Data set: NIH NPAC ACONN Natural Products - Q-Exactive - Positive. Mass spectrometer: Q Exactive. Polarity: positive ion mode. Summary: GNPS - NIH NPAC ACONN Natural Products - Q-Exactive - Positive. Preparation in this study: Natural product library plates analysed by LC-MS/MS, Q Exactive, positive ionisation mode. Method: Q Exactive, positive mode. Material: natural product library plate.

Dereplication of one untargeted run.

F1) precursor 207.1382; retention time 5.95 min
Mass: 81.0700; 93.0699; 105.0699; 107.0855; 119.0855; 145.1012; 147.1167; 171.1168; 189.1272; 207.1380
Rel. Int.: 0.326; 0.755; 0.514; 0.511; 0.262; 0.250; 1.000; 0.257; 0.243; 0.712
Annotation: The ion is C13H19O2+. Estimated probability 1.00.
Peak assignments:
  81.0700 C6H9+
  93.0699 C7H9+
  105.0699 C8H9+
  107.0855 C8H11+
  119.0855 C9H11+ loss of C4H8O2
  145.1012 C11H13+ loss of C2H6O2
  147.1167 C11H15+ loss of C2H4O2
  171.1168 C13H15+ loss of 2 H2O
  189.1272 C13H17O+ loss of H2O
  207.1380 precursor

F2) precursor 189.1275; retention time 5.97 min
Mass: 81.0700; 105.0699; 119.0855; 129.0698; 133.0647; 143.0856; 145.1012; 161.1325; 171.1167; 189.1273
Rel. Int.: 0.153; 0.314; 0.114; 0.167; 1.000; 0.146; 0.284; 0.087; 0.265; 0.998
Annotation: The ion is C13H17O+. Estimated probability 0.99. Co-elutes with F1, which gives this ion as a fragment: possibly formed in the source.
Peak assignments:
  81.0700 C6H9+
  105.0699 C8H9+ loss of C5H8O
  119.0855 C9H11+ loss of C4H6O
  129.0698 C10H9+ loss of C3H8O
  133.0647 C9H9O+ loss of C4H8
  143.0856 C11H11+ loss of C2H6O
  145.1012 C11H13+ loss of C2H4O
  161.1325 C12H17+ loss of CO
  171.1167 C13H15+ loss of H2O
  189.1273 precursor

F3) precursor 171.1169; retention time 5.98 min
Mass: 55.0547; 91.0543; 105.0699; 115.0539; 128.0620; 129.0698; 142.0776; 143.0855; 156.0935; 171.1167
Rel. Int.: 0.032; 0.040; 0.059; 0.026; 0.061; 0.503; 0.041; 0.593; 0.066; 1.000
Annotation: The ion is C13H15+. Estimated probability 0.99. May be an in-source fragment of F1.
Peak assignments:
  55.0547 C4H7+
  91.0543 C7H7+ loss of C6H8
  105.0699 C8H9+ loss of C5H6
  115.0539 C9H7+ loss of C4H8
  128.0620 C10H8+•
  129.0698 C10H9+ loss of C3H6
  143.0855 C11H11+ loss of C2H4
  156.0935 C12H12+•
  171.1167 precursor

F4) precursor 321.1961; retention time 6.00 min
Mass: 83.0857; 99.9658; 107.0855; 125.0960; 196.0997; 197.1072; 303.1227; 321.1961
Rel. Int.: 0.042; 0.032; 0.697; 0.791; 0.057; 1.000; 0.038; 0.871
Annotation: The ion is C21H25N2O+. Estimated probability 0.99.
Peak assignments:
  83.0857 C6H11+
  107.0855 C8H11+
  125.0960 C8H13O+
  197.1072 C13H13N2+
  321.1961 precursor

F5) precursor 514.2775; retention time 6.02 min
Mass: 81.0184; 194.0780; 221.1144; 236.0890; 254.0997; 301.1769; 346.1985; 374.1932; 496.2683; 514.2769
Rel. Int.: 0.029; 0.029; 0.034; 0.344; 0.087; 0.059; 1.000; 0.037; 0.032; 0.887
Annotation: Ion C27H41NNaO7+, likely [M+Na]+ of C27H41NO7; structure open. Estimated probability 0.92.
Peak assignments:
  236.0890 C10H15NNaO4+
  254.0997 C10H17NNaO5+
  301.1769 C17H26NaO3+
  346.1985 C18H29NNaO4+
  514.2769 precursor

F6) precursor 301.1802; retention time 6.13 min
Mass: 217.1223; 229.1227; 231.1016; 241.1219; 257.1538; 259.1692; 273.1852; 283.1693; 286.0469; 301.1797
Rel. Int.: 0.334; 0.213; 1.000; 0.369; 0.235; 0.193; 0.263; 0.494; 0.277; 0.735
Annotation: The ion is C19H25O3+. Estimated probability 1.00.
Peak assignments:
  217.1223 C14H17O2+ loss of C5H8O
  229.1227 C15H17O2+ loss of C4H8O
  231.1016 C14H15O3+ loss of C5H10
  241.1219 C16H17O2+ loss of C3H8O
  257.1538 C17H21O2+ loss of C2H4O
  259.1692 C17H23O2+ loss of C2H2O
  273.1852 C18H25O2+ loss of CO
  283.1693 C19H23O2+ loss of H2O
  301.1797 precursor

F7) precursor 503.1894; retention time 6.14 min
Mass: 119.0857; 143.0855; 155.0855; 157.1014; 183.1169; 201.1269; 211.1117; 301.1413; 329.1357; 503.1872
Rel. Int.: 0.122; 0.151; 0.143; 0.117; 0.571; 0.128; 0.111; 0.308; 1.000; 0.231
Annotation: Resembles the [M+Na]+ spectrum of a known compound (C=CC1(C)CC(OC(=O)C(=CCOC(C)=O)CO)C(C(=C)C(=O)OC)C(O)C1C(=C)CO, m/z 475.1939); the precursor differs by +CO. That gives C24H32O10 ([M+Na]+). The scaffold is a hypothesis.
Peak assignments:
  119.0857 C9H11+
  143.0855 C11H11+
  155.0855 C12H11+
  157.1014 C12H13+
  183.1169 C14H15+
  201.1269 C14H17O+
  211.1117 C15H15O+
  301.1413 C16H22NaO4+
  329.1357 C17H22NaO5+
  503.1872 precursor

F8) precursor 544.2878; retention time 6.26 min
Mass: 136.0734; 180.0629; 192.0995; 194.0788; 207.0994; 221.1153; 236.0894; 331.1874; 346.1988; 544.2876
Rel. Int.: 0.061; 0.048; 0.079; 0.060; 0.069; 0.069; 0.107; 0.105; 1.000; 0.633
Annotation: Ion C28H43NNaO8+, likely [M+Na]+ of C28H43NO8; structure open. Estimated probability 0.92.
Peak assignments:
  136.0734 C6H11NNaO+
  180.0629 C7H11NNaO3+
  192.0995 C9H15NNaO2+
  194.0788 C8H13NNaO3+
  207.0994 C10H16NaO3+
  221.1153 C11H18NaO3+
  236.0894 C10H15NNaO4+
  331.1874 C18H28NaO4+
  346.1988 C18H29NNaO4+
  544.2876 precursor

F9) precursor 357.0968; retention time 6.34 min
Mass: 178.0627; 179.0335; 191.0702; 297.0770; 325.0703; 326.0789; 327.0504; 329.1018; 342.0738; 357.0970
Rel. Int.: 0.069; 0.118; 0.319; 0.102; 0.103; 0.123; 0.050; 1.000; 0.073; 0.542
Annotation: The ion is C19H17O7+. Class: Isoflavonoids. Estimated probability 0.98.
Peak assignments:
  179.0335 C9H7O4+
  191.0702 C11H11O3+
  325.0703 C18H13O6+ loss of CH4O
  326.0789 C18H14O6+•
  327.0504 C17H11O7+ loss of C2H6
  329.1018 C18H17O6+ loss of CO
  357.0970 precursor

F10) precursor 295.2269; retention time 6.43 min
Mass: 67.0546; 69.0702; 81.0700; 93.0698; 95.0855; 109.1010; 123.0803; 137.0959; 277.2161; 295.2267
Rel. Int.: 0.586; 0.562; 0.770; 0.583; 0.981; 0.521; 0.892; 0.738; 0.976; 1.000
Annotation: The ion is C18H31O3+. Estimated probability 1.00.
Peak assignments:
  67.0546 C5H7+
  69.0702 C5H9+
  81.0700 C6H9+
  93.0698 C7H9+
  95.0855 C7H11+
  109.1010 C8H13+
  123.0803 C8H11O+
  137.0959 C9H13O+
  277.2161 C18H29O2+ loss of H2O
  295.2267 precursor

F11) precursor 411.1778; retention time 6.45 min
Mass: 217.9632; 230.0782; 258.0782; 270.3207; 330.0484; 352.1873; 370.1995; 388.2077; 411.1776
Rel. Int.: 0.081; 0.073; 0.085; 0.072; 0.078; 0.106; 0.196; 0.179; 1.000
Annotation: Unassigned.

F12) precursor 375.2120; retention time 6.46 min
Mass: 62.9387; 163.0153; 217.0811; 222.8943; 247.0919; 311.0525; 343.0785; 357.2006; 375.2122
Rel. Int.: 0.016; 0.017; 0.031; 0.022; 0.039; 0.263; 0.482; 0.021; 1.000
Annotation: No confident match or formula.

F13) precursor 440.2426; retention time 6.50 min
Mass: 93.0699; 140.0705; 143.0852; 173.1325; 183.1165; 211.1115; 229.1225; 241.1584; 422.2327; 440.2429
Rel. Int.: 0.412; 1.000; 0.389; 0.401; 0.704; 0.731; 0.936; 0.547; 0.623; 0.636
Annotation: Ion formula probably C26H34NO5+. Estimated probability 0.71.
Peak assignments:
  93.0699 C7H9+
  140.0705 C7H10NO2+
  143.0852 C11H11+
  173.1325 C13H17+
  183.1165 C14H15+
  211.1115 C15H15O+
  229.1225 C15H17O2+
  241.1584 C17H21O+
  422.2327 C26H32NO4+ loss of H2O
  440.2429 precursor

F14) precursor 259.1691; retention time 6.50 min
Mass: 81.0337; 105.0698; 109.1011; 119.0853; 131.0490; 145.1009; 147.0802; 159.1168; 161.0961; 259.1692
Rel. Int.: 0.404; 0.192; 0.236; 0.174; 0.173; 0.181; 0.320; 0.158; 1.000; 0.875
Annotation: The ion is C17H23O2+. Estimated probability 1.00.
Peak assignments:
  81.0337 C5H5O+
  105.0698 C8H9+
  109.1011 C8H13+
  119.0853 C9H11+
  131.0490 C9H7O+
  145.1009 C11H13+
  147.0802 C10H11O+
  159.1168 C12H15+
  161.0961 C11H13O+ loss of C6H10O
  259.1692 precursor

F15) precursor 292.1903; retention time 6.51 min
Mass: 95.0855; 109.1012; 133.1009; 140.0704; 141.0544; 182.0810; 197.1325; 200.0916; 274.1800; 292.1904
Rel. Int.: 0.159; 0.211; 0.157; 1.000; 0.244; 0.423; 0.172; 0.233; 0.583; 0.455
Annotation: Ion formula probably C17H26NO3+. Estimated probability 0.83.
Peak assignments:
  95.0855 C7H11+
  109.1012 C8H13+
  133.1009 C10H13+
  140.0704 C7H10NO2+
  141.0544 C7H9O3+
  182.0810 C9H12NO3+
  197.1325 C15H17+ loss of C2H9NO3
  274.1800 C17H24NO2+ loss of H2O
  292.1904 precursor
Chance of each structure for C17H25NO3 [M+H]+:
  CC=CC(C)=CC(C)C(=O)CCCC1CC(=O)NC(=O)C1 (in silico) (0.12)
  not listed (0.88)

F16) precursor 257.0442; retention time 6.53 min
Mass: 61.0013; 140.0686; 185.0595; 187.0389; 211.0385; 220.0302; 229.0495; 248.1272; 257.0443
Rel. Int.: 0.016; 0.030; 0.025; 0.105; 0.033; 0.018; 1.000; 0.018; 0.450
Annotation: The ion is C14H9O5+. Estimated probability 0.96.
Peak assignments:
  187.0389 C11H7O3+ loss of C3H2O2
  229.0495 C13H9O4+ loss of CO
  257.0443 precursor

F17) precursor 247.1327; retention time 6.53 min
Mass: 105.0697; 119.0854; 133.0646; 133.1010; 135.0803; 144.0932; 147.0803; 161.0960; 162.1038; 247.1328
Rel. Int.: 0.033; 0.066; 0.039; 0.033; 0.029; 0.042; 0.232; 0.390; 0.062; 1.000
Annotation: The ion is C15H19O3+. Estimated probability 1.00.
Peak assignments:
  105.0697 C8H9+
  119.0854 C9H11+
  133.0646 C9H9O+
  133.1010 C10H13+
  135.0803 C9H11O+
  144.0932 C11H12+•
  147.0803 C10H11O+
  161.0960 C11H13O+ loss of C4H6O2
  162.1038 C11H14O+•
  247.1328 precursor

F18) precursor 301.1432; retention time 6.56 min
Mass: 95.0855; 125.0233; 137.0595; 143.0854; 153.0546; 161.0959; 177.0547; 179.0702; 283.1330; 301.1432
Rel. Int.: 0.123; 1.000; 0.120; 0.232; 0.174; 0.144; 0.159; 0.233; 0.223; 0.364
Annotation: The ion is C18H21O4+. Estimated probability 0.99.
Peak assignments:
  95.0855 C7H11+
  125.0233 C6H5O3+
  137.0595 C8H9O2+
  143.0854 C11H11+
  153.0546 C8H9O3+
  161.0959 C11H13O+
  177.0547 C10H9O3+
  179.0702 C10H11O3+
  283.1330 C18H19O3+ loss of H2O
  301.1432 precursor

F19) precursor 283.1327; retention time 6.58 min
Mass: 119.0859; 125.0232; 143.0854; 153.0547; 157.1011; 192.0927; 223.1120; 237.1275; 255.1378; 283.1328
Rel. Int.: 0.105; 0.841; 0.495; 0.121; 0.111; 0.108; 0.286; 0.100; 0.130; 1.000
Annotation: The ion is C18H19O3+. Estimated probability 0.99.
Peak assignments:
  119.0859 C9H11+
  125.0232 C6H5O3+
  143.0854 C11H11+
  153.0547 C8H9O3+
  157.1011 C12H13+
  192.0927 C15H12+•
  223.1120 C16H15O+ loss of C2H4O2
  237.1275 C17H17O+ loss of CH2O2
  255.1378 C17H19O2+ loss of CO
  283.1328 precursor

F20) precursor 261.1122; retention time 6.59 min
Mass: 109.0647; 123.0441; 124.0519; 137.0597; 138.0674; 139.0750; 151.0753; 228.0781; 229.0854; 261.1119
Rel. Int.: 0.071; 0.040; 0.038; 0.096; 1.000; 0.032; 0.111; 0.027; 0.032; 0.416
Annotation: The ion is C15H17O4+. Class: Benzene and substituted derivatives. Estimated probability 1.00.
Peak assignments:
  109.0647 C7H9O+
  137.0597 C8H9O2+
  138.0674 C8H10O2+•
  151.0753 C9H11O2+
  261.1119 precursor
